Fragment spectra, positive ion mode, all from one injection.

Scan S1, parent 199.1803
STRONG (above 20% of base peak): [199.1801 [precursor] 100.0760 [C5H10NO+ (C6H13N lost)] 74.0969 [C4H12N+]]
WEAK (below 20%): [171.0803 83.0860 [C6H11+] 72.0448 [C3H6NO+]]
Call: Ion formula C11H23N2O+; adduct and structure open. Possibly formed in the source. RT 149 s.

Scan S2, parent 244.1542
STRONG (above 20% of base peak): [102.0552 [C4H8NO2+]]
WEAK (below 20%): [125.0960 [C8H13O+] 97.1015 [C7H13+] 84.0448 [C4H6NO+] 83.0860 [C6H11+] 74.0606 [C3H8NO+] 74.0242 [C2H4NO2+] 69.0704 55.0549 [C4H7+]]
Call: Ion formula C12H22NO4+; adduct and structure open. Class: Carboxylic acids and derivatives. RT 151 s.

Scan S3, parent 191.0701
STRONG (above 20% of base peak): [147.0439 [C9H7O2+ (C2H4O lost)] 119.0493 [C8H7O+ (C3H4O2 lost)] 117.0701 [C9H9+ (C2H2O3 lost)] 103.0546 [C8H7+ (C3H4O3 lost)]]
WEAK (below 20%): [191.0694 [precursor] 167.9767 145.0647 [C10H9O+ (CH2O2 lost)] 139.9813 129.0699 [C10H9+ (CH2O3 lost)] 129.0335 [C9H5O+ (C2H6O2 lost)] 119.0857 [C9H11+ (C2O3 lost)] 116.9664 103.0622 91.0546 [C7H7+] 57.0705]
Call: Ion formula C11H11O3+; adduct and structure open. RT 152 s.

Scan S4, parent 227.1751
STRONG (above 20% of base peak): [227.1755 [precursor] 182.1538 [C11H20NO+ (CH3NO lost)] 86.0968 [C5H12N+]]
WEAK (below 20%): [209.0952 209.0609 199.1797 [C11H23N2O+ (CO lost)] 181.0998 181.0650 157.0645 154.1585 [C10H20N+ (C2H3NO2 lost)] 143.0857 114.0914 [C6H12NO+]]
Call: Ion C12H23N2O2+, likely [M+H]+ of C12H22N2O2; structure open. Class: Carboxylic acids and derivatives. RT 152 s.
Ranked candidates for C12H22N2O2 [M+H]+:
  Cyclo(L-leucyl-leucyl), CC(C)CC1NC(=O)C(CC(C)C)NC1=O: 0.51
  Cyclo-(Leu-Ile), CCC(C)C1N=C(O)C(CC(C)C)N=C1O: 0.04
  not listed: 0.45

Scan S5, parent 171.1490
STRONG (above 20% of base peak): [171.1490 [precursor] 89.0713 [C3H9N2O+ (C6H10 lost)] 83.0860 [C6H11+ (C3H8N2O lost)] 72.0449 [C3H6NO+ (C6H13N lost)]]
WEAK (below 20%): [143.0854 115.0542 55.0549 [C4H7+]]
Call: Ion C9H19N2O+, likely [M+H]+ of C9H18N2O; structure open. RT 153 s.
Ranked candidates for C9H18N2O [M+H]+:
  3-Cyclohexyl-1,1-dimethylurea, CN(C)C(=O)NC1CCCCC1: 0.28
  not listed: 0.72

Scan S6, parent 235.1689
STRONG (above 20% of base peak): [235.1687 [precursor] 179.1067 [C11H15O2+ (C4H8 lost)] 57.0705 [C4H9+]]
WEAK (below 20%): [217.1052 179.1294 163.1497]
Call: Ion C15H23O2+, likely [M+H]+ of C15H22O2; structure open. RT 154 s.
Ranked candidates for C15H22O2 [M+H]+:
  3,5-Ditert-butyl-4-hydroxybenzaldehyde, CC(C)(C)c1cc(C=O)cc(C(C)(C)C)c1O: 0.37
  3,5-Di-tert-butylsalicylaldehyde, CC(C)(C)c1cc(C=O)c(O)c(C(C)(C)C)c1: 0.05
  not listed: 0.58

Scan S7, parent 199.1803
STRONG (above 20% of base peak): [199.1803 [precursor] 100.0759 [C5H10NO+ (C6H13N lost)] 74.0969 [C4H12N+]]
WEAK (below 20%): [171.0796 83.0859 [C6H11+] 72.0449 [C3H6NO+]]
Call: Ion formula C11H23N2O+; adduct and structure open. Possibly formed in the source. RT 154 s.

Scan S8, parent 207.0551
STRONG (above 20% of base peak): [179.0601 [C12H7N2+ (CO lost)]]
WEAK (below 20%): [207.0549 [precursor] 197.0700 179.0372 165.1138 164.0258 152.0261]
Call: [M+H-H2O]+ of C13H8N2O2: phenazine-1-carboxylic acid, O=C(O)c1cccc2nc3ccccc3nc12. RT 156 s.
Ranked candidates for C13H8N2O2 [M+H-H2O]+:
  phenazine-1-carboxylic acid, O=C(O)c1cccc2nc3ccccc3nc12: 0.95
  not listed: 0.05

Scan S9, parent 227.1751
STRONG (above 20% of base peak): [227.1749 [precursor] 154.1587 [C10H20N+ (C2H3NO2 lost)] 86.0967 [C5H12N+]]
WEAK (below 20%): [199.1801 [C11H23N2O+ (CO lost)] 182.1536 [C11H20NO+ (CH3NO lost)] 114.0914 [C6H12NO+] 98.0966 69.0704 [C5H9+]]
Call: Ion formula C12H23N2O2+; adduct and structure open. RT 158 s.

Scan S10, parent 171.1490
STRONG (above 20% of base peak): [171.1490 [precursor] 89.0713 [C3H9N2O+ (C6H10 lost)] 83.0859 [C6H11+ (C3H8N2O lost)] 72.0449 [C3H6NO+ (C6H13N lost)]]
WEAK (below 20%): [143.0855 128.0622 55.0548 [C4H7+]]
Call: Ion C9H19N2O+, likely [M+H]+ of C9H18N2O; structure open. RT 158 s.
Ranked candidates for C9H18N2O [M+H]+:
  3-Cyclohexyl-1,1-dimethylurea, CN(C)C(=O)NC1CCCCC1: 0.28
  not listed: 0.72

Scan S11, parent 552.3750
STRONG (above 20% of base peak): [229.1545 [C11H21N2O3+] 211.1432 [C9H17N5O+•] 183.1488 [C10H19N2O+] 86.0969 [C5H12N+] 70.0656 [C4H8N+]]
WEAK (below 20%): [269.1616 220.8379]
Call: Ion formula C28H50N5O6+; adduct and structure open. Class: Carboxylic acids and derivatives. RT 159 s.

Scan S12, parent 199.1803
STRONG (above 20% of base peak): [199.1802 [precursor] 100.0759 [C5H10NO+ (C6H13N lost)] 74.0969 [C4H12N+]]
WEAK (below 20%): [181.1011 171.0805 157.0649 154.1589 [C10H20N+ (CH3NO lost)] 153.0696 143.0860 129.0698 86.0968 [C5H12N+] 83.0861 [C6H11+] 72.0449 [C3H6NO+]]
Call: Ion formula C11H23N2O+; adduct and structure open. Possibly formed in the source. RT 160 s.

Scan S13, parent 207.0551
STRONG (above 20% of base peak): [207.0550 [precursor] 197.0706 179.0601 [C12H7N2+ (CO lost)]]
WEAK (below 20%): [166.0970 165.1126 85.8676 63.0365]
Call: [M+H-H2O]+ of C13H8N2O2: phenazine-1-carboxylic acid, O=C(O)c1cccc2nc3ccccc3nc12. RT 161 s.
Ranked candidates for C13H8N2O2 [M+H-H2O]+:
  phenazine-1-carboxylic acid, O=C(O)c1cccc2nc3ccccc3nc12: 0.96
  not listed: 0.04

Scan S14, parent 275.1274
STRONG (above 20% of base peak): [231.1010 [C14H15O3+ (C2H4O lost)] 185.0960 [C13H13O+ (C3H6O3 lost)] 167.0852 [C13H11+] 157.0648 [C11H9O+] 129.0699 [C10H9+]]
WEAK (below 20%): [275.1256 [precursor] 221.0984 213.0898 211.1111 [C15H15O+ (CH2O2 + H2O lost)] 197.0955 [C14H13O+ (C2H6O3 lost)] 195.0789 193.1013 [C15H13+ (CH6O4 lost)] 173.0590 171.0794 171.0543 169.1004 [C13H13+] 157.1006 [C12H13+] 155.0856 [C12H11+] 147.0446 [C9H7O2+] 145.0644 [C10H9O+] 144.0568 143.0850 [C11H11+] 141.0701 [C11H9+] 131.0490 [C9H7O+] 119.0489 [C8H7O+] 115.0540 [C9H7+] 87.0444 [C4H7O2+] 83.0494 [C5H7O+]]
Call: Ion formula C16H19O4+; adduct and structure open. RT 162 s.

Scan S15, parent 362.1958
STRONG (above 20% of base peak): [74.0969 [C4H12N+]]
WEAK (below 20%): [226.9628 104.0601 53.9270]
Call: Ion formula C20H28NO5+; adduct and structure open. RT 163 s.

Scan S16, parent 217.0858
STRONG (above 20% of base peak): [217.0856 [precursor] 199.0746 [C13H11O2+ (H2O lost)] 171.0801 [C12H11O+ (CH2O2 lost)] 157.0646 [C11H9O+ (C2H4O2 lost)] 153.0699 [C12H9+ (CH2O2 + H2O lost)] 143.0853 [C11H11+ (C2H2O3 lost)] 129.0699 [C10H9+ (C3H4O3 lost)] 71.0497 [C4H7O+]]
WEAK (below 20%): [173.0807 173.0600 [C11H9O2+ (C2H4O lost)] 155.0698 147.0799 [C10H11O+ (C3H2O2 lost)] 133.0280 [C8H5O2+ (C5H8O lost)] 131.0853 [C10H11+ (C3H2O3 lost)] 128.0617 [C10H8+•] 111.0438 [C6H7O2+] 100.9143 99.0443 [C5H7O2+] 98.0600 55.0182 [C3H3O+]]
Call: Ion formula C13H13O3+; adduct and structure open. RT 164 s.

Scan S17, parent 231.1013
STRONG (above 20% of base peak): [231.1013 [precursor] 185.0959 [C13H13O+ (CH2O2 lost)] 167.0853 [C13H11+ (CH2O2 + H2O lost)]]
WEAK (below 20%): [213.0910 [C14H13O2+ (H2O lost)] 195.0792 189.0912 [C12H13O2+ (C2H2O lost)] 185.0598 [C12H9O2+ (C2H6O lost)] 171.0804 [C12H11O+ (C2H4O2 lost)] 157.1010 [C12H13+ (C2H2O3 lost)] 157.0647 [C11H9O+ (C3H6O2 lost)] 155.0860 153.0698 147.0439 [C9H7O2+ (C5H8O lost)] 145.0652 [C10H9O+ (C4H6O2 lost)] 144.0569 [C10H8O+•] 143.0856 [C11H11+ (C3H4O3 lost)] 143.0491 [C10H7O+ (C4H8O2 lost)] 141.0699 [C11H9+ (C3H6O3 lost)] 131.0491 [C9H7O+] 129.0699 [C10H9+] 128.0623 119.0490 [C8H7O+] 117.0703 115.0543 [C9H7+] 91.0546 [C7H7+] 87.0446 [C4H7O2+] 71.0496 [C4H7O+] 55.0184 [C3H3O+]]
Call: Ion formula C14H15O3+; adduct and structure open. RT 165 s.

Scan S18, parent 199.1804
STRONG (above 20% of base peak): [199.1803 [precursor] 100.0760 [C5H10NO+ (C6H13N lost)] 74.0969 [C4H12N+]]
WEAK (below 20%): [171.0802 157.0648 154.1590 153.0696 129.0700 83.0860 [C6H11+] 72.0449 [C3H6NO+]]
Call: Ion formula C11H23N2O+; adduct and structure open. Possibly formed in the source. RT 165 s.

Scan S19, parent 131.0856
STRONG (above 20% of base peak): [131.0855 [precursor] 91.0546 [C7H7+ (C3H4 lost)]]
WEAK (below 20%): [129.0699 125.9611 116.0622 [C9H8+•] 107.9508 103.0545 [C8H7+ (C2H4 lost)] 90.9035 89.9403 72.9375 71.9298]
Call: Ion formula C10H11+; adduct and structure open. RT 166 s.

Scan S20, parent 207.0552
STRONG (above 20% of base peak): [207.0547 [precursor] 197.0708 179.0599 [C12H7N2+ (CO lost)]]
WEAK (below 20%): [179.0864 179.0366 171.0557 165.1142 164.0256 143.0596 120.0171]
Call: [M+H-H2O]+ of C13H8N2O2: phenazine-1-carboxylic acid, O=C(O)c1cccc2nc3ccccc3nc12. RT 167 s.
Ranked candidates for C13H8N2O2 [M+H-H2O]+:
  phenazine-1-carboxylic acid, O=C(O)c1cccc2nc3ccccc3nc12: 0.92
  not listed: 0.08

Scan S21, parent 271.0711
STRONG (above 20% of base peak): [271.0704 [precursor] 253.0605 [C14H9N2O3+ (H2O lost)] 235.0503 211.0748 183.0802 [C13H11O+ (CN2O3 lost)]]
WEAK (below 20%): [235.0262 225.0903 225.0658 [C13H9N2O2+ (CH2O2 lost)] 224.9948 165.0693 [C13H9+] 156.1016 155.0849 [C12H11+] 57.0341 [C3H5O+]]
Call: Ion C14H11N2O4+, likely [M+H]+ of C14H10N2O4; structure open. Class: Diazanaphthalenes. RT 167 s.
Ranked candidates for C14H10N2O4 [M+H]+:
  5,10-dihydrophenazine-1,6-dicarboxylic acid, O=C(O)c1cccc2c1Nc1cccc(C(=O)O)c1N2: 0.21
  O=C(O)c1cccc2nc3c(CO)ccc(O)c3nc12: 0.05
  not listed: 0.74

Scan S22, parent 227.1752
STRONG (above 20% of base peak): [227.1759 [precursor] 182.1534 [C11H20NO+ (CH3NO lost)] 154.1587 [C10H20N+ (C2H3NO2 lost)] 86.0968 [C5H12N+]]
WEAK (below 20%): [225.0035 209.0950 209.0595 199.1799 [C11H23N2O+ (CO lost)] 181.0997 181.0646 167.0855 143.0856 131.9729 114.0914 [C6H12NO+] 90.9773 89.8851 72.0449 [C3H6NO+] 53.0601]
Call: Ion C12H23N2O2+, likely [M+H]+ of C12H22N2O2; structure open. Class: Carboxylic acids and derivatives. RT 169 s.
Ranked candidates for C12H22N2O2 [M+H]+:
  Cyclo(L-leucyl-leucyl), CC(C)CC1NC(=O)C(CC(C)C)NC1=O: 0.51
  Cyclo-(Leu-Ile), CCC(C)C1N=C(O)C(CC(C)C)N=C1O: 0.04
  not listed: 0.45

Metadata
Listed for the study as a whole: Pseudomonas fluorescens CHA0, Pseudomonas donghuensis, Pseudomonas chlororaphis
Instrument: Q Exactive HF
Preparation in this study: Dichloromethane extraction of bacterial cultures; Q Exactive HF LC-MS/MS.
This injection: extract: dichloromethane
Title: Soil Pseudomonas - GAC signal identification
